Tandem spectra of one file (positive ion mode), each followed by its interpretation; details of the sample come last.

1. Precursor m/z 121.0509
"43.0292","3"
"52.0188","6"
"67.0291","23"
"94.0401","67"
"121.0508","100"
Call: C5H4N4, seen as [M+H]+. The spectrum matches Purine, c1ncc2nc[nH]c2n1 (MSI level 2). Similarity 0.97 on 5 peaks.
Fragment ions: 121.0508 = precursor; 94.0401 = C4H4N3+ (HCN lost); 67.0291 = C3H3N2+ (C2H2N2 lost); 52.0188 = C3H2N+ (C2H3N3 lost)

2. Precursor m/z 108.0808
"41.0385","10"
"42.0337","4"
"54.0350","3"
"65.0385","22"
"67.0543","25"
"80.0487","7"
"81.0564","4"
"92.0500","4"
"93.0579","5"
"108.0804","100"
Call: Level 3: C7H9N | [M+H]+ | 2,6-Dimethylpyridine or isomer | n1c(C)cccc1C. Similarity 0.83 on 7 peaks.
Fragment ions: 108.0804 = precursor; 93.0579 = C6H7N+•; 92.0500 = C6H6N+ (CH4 lost); 80.0487 = C5H6N+ (C2H4 lost); 67.0543 = C5H7+ (C2H3N lost); 65.0385 = C5H5+ (C2H5N lost); 42.0337 = C2H4N+ (C5H6 lost); 41.0385 = C3H5+ (C4H5N lost)

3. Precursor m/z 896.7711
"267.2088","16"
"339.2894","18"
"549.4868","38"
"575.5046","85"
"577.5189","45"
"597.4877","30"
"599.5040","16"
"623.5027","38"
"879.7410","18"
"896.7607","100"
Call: Level 3: TG 54:6 | C57H98O6 | [M+NH4]+.
Fragment ions: 896.7607 = precursor; 879.7410 = C57H99O6+ (NH3 lost); 623.5027 = C41H67O4+; 599.5040 = C39H67O4+; 597.4877 = C39H65O4+; 577.5189 = C37H69O4+; 575.5046 = C37H67O4+; 549.4868 = C35H65O4+; 339.2894 = C21H39O3+

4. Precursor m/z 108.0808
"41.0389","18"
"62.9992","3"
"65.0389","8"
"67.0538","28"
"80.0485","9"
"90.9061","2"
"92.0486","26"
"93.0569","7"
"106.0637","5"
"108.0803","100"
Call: Neutral formula C7H9N ([M+H]+); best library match 2,6-Dimethylpyridine, SMILES c1ccc(C)nc1C. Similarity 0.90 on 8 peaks.
Fragment ions: 108.0803 = precursor; 93.0569 = C6H7N+•; 92.0486 = C6H6N+ (CH4 lost); 80.0485 = C5H6N+ (C2H4 lost); 67.0538 = C5H7+ (C2H3N lost); 65.0389 = C5H5+ (C2H5N lost); 41.0389 = C3H5+ (C4H5N lost)

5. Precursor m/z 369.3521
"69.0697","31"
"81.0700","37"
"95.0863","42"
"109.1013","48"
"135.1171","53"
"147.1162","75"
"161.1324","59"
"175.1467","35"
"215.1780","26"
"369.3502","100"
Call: Composition C27H45+; not identified further.
Fragment ions: 369.3502 = precursor; 161.1324 = C12H17+; 147.1162 = C11H15+; 135.1171 = C10H15+; 109.1013 = C8H13+; 95.0863 = C7H11+; 81.0700 = C6H9+; 69.0697 = C5H9+

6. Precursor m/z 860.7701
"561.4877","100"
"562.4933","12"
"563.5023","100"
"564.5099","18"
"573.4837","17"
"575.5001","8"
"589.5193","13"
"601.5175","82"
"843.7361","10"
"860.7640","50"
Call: Lipid: TG 51:3 (C54H98O6, [M+NH4]+). Sum composition; the individual chains are not resolved.
Fragment ions: 860.7640 = precursor; 601.5175 = C39H69O4+; 589.5193 = C38H69O4+; 575.5001 = C37H67O4+; 563.5023 = C36H67O4+; 561.4877 = C36H65O4+

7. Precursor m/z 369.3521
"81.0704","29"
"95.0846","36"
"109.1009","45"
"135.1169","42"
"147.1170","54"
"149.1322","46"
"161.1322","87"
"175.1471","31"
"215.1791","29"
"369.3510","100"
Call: Composition C27H45+; not identified further. Class: Steroids and steroid derivatives.
Fragment ions: 369.3510 = precursor; 215.1791 = C16H23+; 175.1471 = C13H19+; 161.1322 = C12H17+; 149.1322 = C11H17+; 147.1170 = C11H15+; 135.1169 = C10H15+; 109.1009 = C8H13+; 95.0846 = C7H11+; 81.0704 = C6H9+

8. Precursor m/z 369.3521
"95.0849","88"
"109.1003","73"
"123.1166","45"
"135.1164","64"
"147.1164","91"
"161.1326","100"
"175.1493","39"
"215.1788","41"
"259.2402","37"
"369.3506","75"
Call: Composition C27H45+; not identified further.
Fragment ions: 369.3506 = precursor; 215.1788 = C16H23+; 161.1326 = C12H17+; 147.1164 = C11H15+; 135.1164 = C10H15+; 123.1166 = C9H15+; 109.1003 = C8H13+; 95.0849 = C7H11+

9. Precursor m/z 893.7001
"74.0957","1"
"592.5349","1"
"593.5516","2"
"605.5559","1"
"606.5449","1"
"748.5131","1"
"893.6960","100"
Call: Unassigned.

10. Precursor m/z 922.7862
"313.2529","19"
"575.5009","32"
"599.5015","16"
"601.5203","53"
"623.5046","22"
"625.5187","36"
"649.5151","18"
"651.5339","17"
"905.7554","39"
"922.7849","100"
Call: Composition C59H104NO6+; not identified further. Class: Glycerolipids.
Fragment ions: 922.7849 = precursor; 905.7554 = C59H101O6+ (NH3 lost); 651.5339 = C43H71O4+; 625.5187 = C41H69O4+; 623.5046 = C41H67O4+; 599.5015 = C39H67O4+; 575.5009 = C37H67O4+; 313.2529 = C22H33O+

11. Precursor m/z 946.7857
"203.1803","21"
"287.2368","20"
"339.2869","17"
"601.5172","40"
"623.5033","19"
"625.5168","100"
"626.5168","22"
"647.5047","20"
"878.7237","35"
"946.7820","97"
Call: Composition C61H104NO6+; not identified further. Class: Glycerolipids.
Fragment ions: 946.7820 = precursor; 878.7237 = C56H96NO6+ (C5H8 lost); 647.5047 = C43H67O4+; 625.5168 = C41H69O4+; 623.5033 = C41H67O4+; 601.5172 = C39H69O4+; 287.2368 = C20H31O+

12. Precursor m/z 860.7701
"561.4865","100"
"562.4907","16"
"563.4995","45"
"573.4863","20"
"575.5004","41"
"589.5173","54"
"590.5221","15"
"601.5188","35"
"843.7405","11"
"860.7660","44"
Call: [M+NH4]+ of TG 51:3, C54H98O6 (rule-based lipid annotation). Sum composition; the individual chains are not resolved.
Fragment ions: 860.7660 = precursor; 843.7405 = C54H99O6+ (NH3 lost); 601.5188 = C39H69O4+; 589.5173 = C38H69O4+; 575.5004 = C37H67O4+; 573.4863 = C37H65O4+; 561.4865 = C36H65O4+

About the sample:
Sample origin: Homo sapiens
Instrument: 6545 Q-TOF LC/MS
Dose: 50 uL injection
Study: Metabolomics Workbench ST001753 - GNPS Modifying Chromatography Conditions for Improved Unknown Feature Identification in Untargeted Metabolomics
Tags: GNPS
Accession: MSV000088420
